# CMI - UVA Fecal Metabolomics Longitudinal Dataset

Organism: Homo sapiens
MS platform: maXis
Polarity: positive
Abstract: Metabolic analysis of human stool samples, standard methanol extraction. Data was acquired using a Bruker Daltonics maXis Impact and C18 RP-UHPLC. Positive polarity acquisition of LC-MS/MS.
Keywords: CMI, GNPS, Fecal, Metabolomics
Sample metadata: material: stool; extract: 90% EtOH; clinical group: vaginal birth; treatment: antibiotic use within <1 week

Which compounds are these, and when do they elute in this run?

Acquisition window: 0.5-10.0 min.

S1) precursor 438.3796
133.0859 | 100 / 89.0597 | 97 / 239.1481 | 89 [C10H23O6+] / 421.3523 | 42 [C23H49O6+ (loss of NH3)] / 85.1016 | 34 [C6H13+] / 99.1169 | 23 [C7H15+] / 195.1201 | 18 / 240.1525 | 16 / 151.1004 | 14 [C9H13NO+•] / 113.1327 | 10 [C8H17+] / 127.1487 | 10 [C9H19+] / 422.3637 | 9 / 177.0991 | 9 / 177.1184 | 8 / 227.2375 | 8 [C15H31O+] / 90.0625 | 7 / 239.0993 | 7 / 89.0252 | 6 / 152.0986 | 6 / 319.1904 | 6 / 86.1032 | 6 / 423.3645 | 6 / 109.0640 | 5 [C7H9O+] / 373.7286 | 5 / 108.0314 | 5 / 174.1024 | 5 / 240.9893 | 5 / 378.3467 | 5
Annotation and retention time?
Likely formula C23H48O6 ([M+NH4]+, ion C23H52NO6+). Class: Organooxygen compounds. Estimated probability 0.95. Retention 6.2 min.
Structure candidates for C23H48O6 [M+NH4]+, most likely first: 2-[2-[2-[2-(2-tridecoxyethoxy)ethoxy]ethoxy]ethoxy]ethanol, CCCCCCCCCCCCCOCCOCCOCCOCCOCCO: 30%; other: 70%

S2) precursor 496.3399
184.0744 | 100 [C5H15NO4P+] / 86.0962 | 12 [C5H12N+] / 124.9998 | 11 [C2H6O4P+] / 185.0762 | 5 / 496.3437 | 4 [C24H51NO7P+ (precursor)] / 166.0639 | 2 / 478.3333 | 2 / 104.1084 | 2 / 98.9834 | 2 / 313.2788 | 1
What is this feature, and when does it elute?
Ion formula C24H51NO7P+; adduct and structure open. Class: Glycerophospholipids. Estimated probability 0.99. Retention 5.0 min.

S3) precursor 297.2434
183.1388 | 100 [C11H19O2+] / 279.2315 | 99 [C18H31O2+ (loss of H2O)] / 153.1270 | 86 [C10H17O+] / 251.2392 | 65 [C17H31O+ (loss of CH2O2)] / 261.2230 | 44 [C18H29O+ (loss of 2 H2O)] / 95.0854 | 36 [C7H11+] / 109.1018 | 30 [C8H13+] / 81.0718 | 25 / 252.2405 | 23 / 83.0850 | 21 [C6H11+] / 139.1109 | 20 [C9H15O+] / 297.2419 | 20 [C18H33O3+ (precursor)] / 135.1133 | 18 / 280.2316 | 17 / 161.1326 | 15 [C12H17+] / 107.0855 | 15 [C8H11+] / 233.2253 | 15 [C17H29+ (loss of CH2O2 + H2O)] / 93.0699 | 15 [C7H9+] / 121.1017 | 14 [C9H13+] / 184.1431 | 14 / 113.1024 | 13 / 141.1304 | 13 / 153.0961 | 12 / 167.1081 | 12 [C10H15O2+] / 131.0846 | 11 / 181.1582 | 9 [C12H21O+] / 90.0596 | 9 / 123.1171 | 9 [C9H15+]
Which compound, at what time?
Ion formula C18H33O3+; adduct and structure open. Estimated probability 1.00. Retention 5.8 min.

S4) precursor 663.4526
607.3948 | 100 [C38H56O4P+ (loss of C4H8)] / 439.2023 | 79 [C26H32O4P+] / 663.4487 | 71 [C42H64O4P+ (precursor)] / 327.0779 | 50 [C18H16O4P+] / 383.1408 | 42 [C22H24O4P+] / 495.2668 | 39 [C30H40O4P+] / 608.4000 | 37 / 551.3262 | 35 [C34H48O4P+] / 496.2715 | 28 [C30H41O4P+•] / 440.2071 | 24 / 328.0836 | 22 / 307.1056 | 15 / 649.6351 | 14 / 552.3247 | 14 / 183.1023 | 13 / 251.0739 | 11 / 385.1451 | 11 / 115.0777 | 11 / 251.0437 | 11 / 99.0916 | 9 / 660.9507 | 9 / 343.0367 | 9 / 147.1178 | 9 / 223.1280 | 8 / 233.9117 | 8 / 363.1704 | 8 / 131.0856 | 7 / 209.0799 | 7
Annotation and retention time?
C42H63O4P, [M+H]+: Tris(2,4-di-tert-butylphenyl)phosphate or an isomer (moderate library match). CC(C)(C)c1ccc(OP(=O)(Oc2ccc(C(C)(C)C)cc2C(C)(C)C)Oc2ccc(C(C)(C)C)cc2C(C)(C)C)c(C(C)(C)C)c1. Compound class: Organic phosphoric acids and derivatives. Retention 9.0 min.

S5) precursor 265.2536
247.2444 | 100 [C18H31+ (loss of H2O)] / 265.2531 | 88 [C18H33O+ (precursor)] / 81.0705 | 47 [C6H9+] / 83.0850 | 43 [C6H11+] / 109.1022 | 41 [C8H13+] / 135.1171 | 38 [C10H15+] / 163.1501 | 28 / 107.0855 | 27 [C8H11+] / 85.1020 | 27 [C6H13+] / 149.1310 | 22 / 97.1052 | 21 / 121.1031 | 20 / 95.0859 | 18 [C7H11+] / 77.0388 | 17 [C6H5+] / 248.2425 | 16 / 96.0875 | 15 / 111.1082 | 15 / 85.0669 | 14 / 191.1769 | 13 / 113.0947 | 12 / 83.0471 | 10 / 79.0525 | 10 / 136.1241 | 10 / 157.1698 | 9 / 135.0844 | 9 / 137.1345 | 9 / 111.0827 | 8 / 161.9984 | 8
Identity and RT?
Ion formula C18H33O+; adduct and structure open. Estimated probability 1.00. Retention 5.8 min.

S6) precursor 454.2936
313.2759 | 100 [C19H37O3+] / 282.2796 | 54 [C18H36NO+] / 314.2768 | 27 / 283.2812 | 9 / 239.2371 | 7 [C16H31O+] / 138.8849 | 6 / 119.0872 | 6 / 393.2416 | 5 [C19H38O6P+ (loss of C2H7NO)] / 436.2758 | 5 / 263.0337 | 5 / 282.2423 | 5 [C17H32NO2+] / 288.0776 | 5 / 243.1411 | 5 / 389.2082 | 5 / 131.0072 | 5 / 165.0510 | 5 / 173.0964 | 5 [C12H13O+] / 419.2491 | 5 / 254.0476 | 4 / 86.1062 | 4 / 155.0168 | 4 / 313.1603 | 4 / 438.2932 | 4 / 85.0606 | 4 / 216.0682 | 4 / 149.0599 | 4 [C9H9O2+] / 181.0866 | 4 [C10H13O3+] / 239.1281 | 4 [C13H19O4+]
What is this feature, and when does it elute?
Fragments are those of a lysophosphatidylethanolamine. Mass fits LPE 16:0, C21H44NO7P, as [M+H]+. Retention 5.1 min.

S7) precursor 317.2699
263.2387 | 100 [C18H31O+ (loss of 3 H2O)] / 97.1013 | 95 [C7H13+] / 245.2266 | 80 [C18H29+ (loss of H8O4)] / 149.0598 | 74 / 111.1167 | 72 [C8H15+] / 83.0856 | 70 [C6H11+] / 125.1324 | 31 [C9H17+] / 81.0696 | 30 [C6H9+] / 109.1014 | 26 [C8H13+] / 151.1113 | 24 [C10H15O+] / 95.0858 | 24 [C7H11+] / 161.1334 | 23 [C12H17+] / 175.1488 | 23 / 193.1598 | 22 / 179.1454 | 21 / 189.1649 | 20 / 147.1175 | 20 [C11H15+] / 207.1760 | 20 / 123.1170 | 19 [C9H15+] / 105.0331 | 19 / 133.1019 | 19 [C10H13+] / 179.1798 | 17 / 93.0701 | 17 [C7H9+] / 165.1284 | 16 [C11H17O+] / 149.1334 | 16 [C11H17+] / 163.1486 | 16 [C12H19+] / 181.1596 | 15 / 221.2284 | 13 [C16H29+ (loss of C2H8O4)]
Annotation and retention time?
Likely formula C18H36O4 ([M+H]+, ion C18H37O4+). Class: Fatty Acyls. Estimated probability 0.97. Retention 4.3 min.

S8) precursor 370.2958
370.2963 | 100 [C21H40NO4+ (precursor)] / 85.0280 | 63 [C4H5O2+] / 311.2106 | 6 / 354.2974 | 5 / 209.1899 | 5 [C14H25O+] / 312.2253 | 5 / 116.0711 | 4 [C5H10NO2+] / 355.2641 | 3 / 292.9879 | 3 / 143.1062 | 3 [C8H15O2+] / 144.1008 | 3 / 189.1095 | 3 / 238.0511 | 3 / 335.0763 | 3 / 247.9342 | 3 / 105.0390 | 3 / 152.9933 | 3 / 93.0728 | 3 / 156.9507 | 3 / 271.0765 | 3 / 109.0993 | 2 / 135.1166 | 2 / 194.9927 | 2 / 217.0488 | 2 / 227.1346 | 2 / 107.0848 | 2 / 155.0743 | 2 / 171.0905 | 2
What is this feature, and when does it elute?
Ion formula C21H40NO4+; adduct and structure open. Estimated probability 0.99. Retention 4.4 min.

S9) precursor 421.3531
133.0865 | 100 / 89.0598 | 98 / 239.1499 | 53 [C10H23O6+] / 85.1009 | 34 [C6H13+] / 177.1117 | 22 / 99.1165 | 21 [C7H15+] / 113.1324 | 20 [C8H17+] / 421.3504 | 15 [C23H49O6+ (precursor)] / 151.0956 | 9 / 240.1544 | 6 / 127.1486 | 5 [C9H19+] / 107.0714 | 5 [C4H11O3+] / 195.1209 | 5 / 274.1817 | 5 / 221.1360 | 4 / 166.0887 | 4 / 178.1182 | 4 / 83.0846 | 3 / 222.9784 | 2 / 377.3249 | 2 / 131.0731 | 2 / 141.1643 | 2 / 376.2044 | 2 / 379.1851 | 2 / 86.0994 | 2 / 128.1491 | 2 / 289.1571 | 2 / 199.1266 | 2
Identity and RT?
Likely formula C23H48O6 ([M+H]+, ion C23H49O6+). Class: Organooxygen compounds. Estimated probability 0.95. Retention 6.1 min.
Structure candidates for C23H48O6 [M+H]+, most likely first: 2-[2-[2-[2-(2-tridecoxyethoxy)ethoxy]ethoxy]ethoxy]ethanol, CCCCCCCCCCCCCOCCOCCOCCOCCOCCO: 46%; CC(C)CC(C)CC(C)CC(C)COCCOCCOCCOCCOCCO: 4%; CC(C)CC(C)CCCC(C)CCOCCOCCOCCOCCOCCO: 3%; other: 47%

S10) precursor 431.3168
413.3048 | 100 [C27H41O3+ (loss of H2O)] / 159.1175 | 17 [C12H15+] / 173.1323 | 15 [C13H17+] / 143.0884 | 15 / 118.0868 | 14 / 431.3205 | 13 [C27H43O4+ (precursor)] / 253.1983 | 11 / 133.0993 | 10 / 213.1656 | 10 [C16H21+] / 331.2363 | 10 / 254.2147 | 8 / 414.3085 | 8 / 144.9974 | 8 / 239.1794 | 8 [C18H23+] / 185.1230 | 7 / 321.2495 | 7 / 415.2765 | 7 / 183.1112 | 7 / 181.1119 | 7 / 157.1024 | 7 [C12H13+] / 312.8868 | 7 / 177.0893 | 6 / 193.1214 | 6 [C12H17O2+] / 241.2081 | 6 / 415.3374 | 6 / 251.1611 | 6 / 115.0754 | 6 [C6H11O2+] / 255.2169 | 6
Identity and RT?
Ion formula C27H43O4+; adduct and structure open. Estimated probability 0.97. Retention 4.1 min.

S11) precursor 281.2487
97.1013 | 100 [C7H13+] / 83.0855 | 84 [C6H11+] / 263.2426 | 58 / 81.0698 | 48 [C6H9+] / 95.0858 | 48 [C7H11+] / 123.1183 | 47 / 161.1323 | 40 / 245.2273 | 37 [C18H29+ (loss of 2 H2O)] / 135.1166 | 30 [C10H15+] / 221.2294 | 30 / 264.2433 | 30 / 109.1009 | 29 [C8H13+] / 119.0853 | 28 [C9H11+] / 91.0551 | 27 [C7H7+] / 139.1464 | 27 / 151.1105 | 26 / 108.0886 | 23 / 175.1509 | 23 / 189.1664 | 22 / 117.0693 | 22 [C9H9+] / 147.1135 | 20 / 113.0972 | 20 [C7H13O+] / 149.1331 | 20 [C11H17+] / 111.1161 | 19 [C8H15+] / 163.1523 | 19 / 121.1003 | 19 [C9H13+] / 217.1967 | 19 [C16H25+ (loss of C2H8O2)] / 123.0788 | 18
Annotation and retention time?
Ion formula C18H33O2+; adduct and structure open. Class: Fatty Acyls. Estimated probability 1.00. Retention 5.4 min.

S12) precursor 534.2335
149.0605 | 100 [C9H9O2+] / 105.0336 | 23 [C7H5O+] / 193.0876 | 21 [C11H13O3+] / 150.0638 | 11 / 307.1125 | 6 / 113.0599 | 4 [C6H9O2+] / 351.1494 | 3 / 106.0359 | 2 / 352.1474 | 2 / 77.0384 | 1 / 224.1450 | 1 / 151.0670 | 1 / 390.2896 | 1 / 278.0844 | 1 / 89.0561 | 1 / 194.0950 | 1 / 84.0817 | 1 / 183.8977 | 1 / 258.0101 | 1 / 255.2096 | 1
What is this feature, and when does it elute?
Likely formula C27H32O10 ([M+NH4]+, ion C27H36NO10+). Class: Benzene and substituted derivatives. Estimated probability 0.93. Retention 5.1 min.
Structure candidates for C27H32O10 [M+NH4]+, most likely first: O=C(CCCC(=O)OCCOCCOC(=O)c1ccccc1)OCCOCCOC(=O)c1ccccc1 (in silico): 17%; CC(CC(=O)OCCOCCOC(=O)c1ccccc1)C(=O)OCCOCCOC(=O)c1ccccc1 (in silico): 3%; other: 80%

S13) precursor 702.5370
702.5377 | 100 [C35H76NO12+ (precursor)] / 89.0598 | 90 [C4H9O2+] / 133.0859 | 85 [C6H13O3+] / 685.5090 | 54 [C35H73O12+ (loss of NH3)] / 177.1133 | 40 [C8H17O4+] / 221.1395 | 24 [C10H21O5+] / 686.5109 | 22 / 271.2658 | 18 / 503.3084 | 17 [C22H47O12+] / 117.0924 | 15 [C6H13O2+] / 183.2109 | 15 [C13H27+] / 113.1331 | 14 [C8H17+] / 85.1008 | 11 [C6H13+] / 315.2905 | 11 [C19H39O3+] / 99.1169 | 10 [C7H15+] / 283.1785 | 8 / 127.1493 | 8 [C9H19+] / 227.2376 | 7 [C15H31O+] / 134.0918 | 6 / 90.0636 | 6 / 178.1161 | 5 / 309.1906 | 5 [C14H29O7+] / 353.2230 | 5 / 265.1642 | 5 [C12H25O6+] / 397.2457 | 5 / 161.1149 | 5 / 87.0428 | 4 / 316.2925 | 4
Annotation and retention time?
Ion formula C35H76NO12+; adduct and structure open. Class: Organooxygen compounds. Estimated probability 0.98. Retention 6.1 min.

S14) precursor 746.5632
746.5629 | 100 [C37H80NO13+ (precursor)] / 89.0591 | 50 [C4H9O2+] / 133.0864 | 49 [C6H13O3+] / 729.5394 | 38 [C37H77O13+ (loss of NH3)] / 177.1133 | 33 [C8H17O4+] / 730.5414 | 16 / 85.1000 | 13 / 221.1396 | 12 [C10H21O5+] / 315.2928 | 12 [C22H37N+•] / 547.3352 | 8 [C24H51O13+] / 99.1161 | 8 [C7H15+] / 271.2672 | 7 / 87.0443 | 6 [C4H7O2+] / 113.1326 | 6 [C8H17+] / 265.1656 | 6 [C12H25O6+] / 117.0916 | 5 [C6H13O2+] / 83.0857 | 5 [C6H11+] / 397.2360 | 3 [C25H33O4+] / 309.1994 | 3 / 415.2526 | 3 [C18H39O10+] / 743.4405 | 3 / 183.2111 | 3 [C13H27+] / 175.0956 | 3 [C8H15O4+] / 731.5423 | 3 / 283.1723 | 3 / 637.3701 | 2 / 339.2227 | 2 / 135.1022 | 2 [C6H15O3+]
Annotation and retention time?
Ion formula C37H80NO13+; adduct and structure open. Class: Organooxygen compounds. Estimated probability 0.96. Retention 5.9 min.

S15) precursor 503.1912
149.0603 | 100 [C9H9O2+] / 105.0335 | 16 [C7H5O+] / 193.0867 | 12 [C11H13O3+] / 150.0655 | 8 / 99.0452 | 4 [C5H7O2+] / 337.1309 | 3 / 338.1213 | 2 / 195.0010 | 2 / 95.0487 | 2 / 293.1021 | 1 / 194.0892 | 1
Which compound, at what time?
Likely formula C26H30O10 ([M+H]+, ion C26H31O10+). Class: Benzene and substituted derivatives. Estimated probability 0.99. Retention 4.8 min.
Structure candidates for C26H30O10 [M+H]+, most likely first: O=C(CCC(=O)OCCOCCOC(=O)c1ccccc1)OCCOCCOC(=O)c1ccccc1 (in silico): 22%; other: 78%

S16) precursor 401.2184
187.0249 | 100 [C7H7O6+] / 141.0185 | 58 [C6H5O4+] / 123.0079 | 56 / 169.0144 | 53 [C7H5O5+] / 159.0296 | 42 [C6H7O5+] / 215.0207 | 38 / 243.0876 | 12 [C11H15O6+] / 197.0095 | 10 [C8H5O6+] / 271.0829 | 7 [C12H15O7+] / 151.0053 | 7 / 399.2584 | 6 / 299.1503 | 5 [C15H23O6+] / 225.0769 | 5 [C11H13O5+] / 163.0782 | 4 / 170.0196 | 4 / 124.0104 | 3 / 113.0214 | 3 / 143.0363 | 3 / 145.0196 | 3 / 97.0293 | 3 / 216.0234 | 3 / 197.0843 | 2 / 125.0235 | 2 / 142.0238 | 2 / 161.0302 | 2 / 189.0412 | 2 / 105.0334 | 2 / 198.0085 | 2
Identity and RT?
Likely formula C20H32O8 ([M+H]+, ion C20H33O8+). Class: Carboxylic acids and derivatives. Estimated probability 0.97. Retention 5.6 min.

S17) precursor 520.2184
149.0605 | 100 [C9H9O2+] / 105.0329 | 34 [C7H5O+] / 150.0636 | 18 / 193.0871 | 15 [C11H13O3+] / 184.0735 | 15 [C9H12O4+•] / 293.1045 | 7 [C15H17O6+] / 337.1280 | 7 [C17H21O7+] / 99.0429 | 4 / 338.1266 | 3 / 502.3277 | 3 / 251.1004 | 2 / 371.2100 | 2 / 160.9921 | 2 / 320.9587 | 2 / 123.0410 | 2 / 258.9839 | 2 / 339.0421 | 2 / 319.1129 | 2 / 199.0668 | 2 / 117.0968 | 2 / 141.0279 | 2 / 435.1234 | 2 / 498.9826 | 2 / 186.0736 | 2 / 144.9915 | 2 / 179.1458 | 2 / 333.1929 | 2 / 353.1746 | 2
Identity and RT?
Likely formula C26H30O10 ([M+NH4]+, ion C26H34NO10+). Class: Benzene and substituted derivatives. Estimated probability 0.94. Retention 4.8 min.
Structure candidates for C26H30O10 [M+NH4]+, most likely first: O=C(CCC(=O)OCCOCCOC(=O)c1ccccc1)OCCOCCOC(=O)c1ccccc1 (in silico): 23%; other: 77%
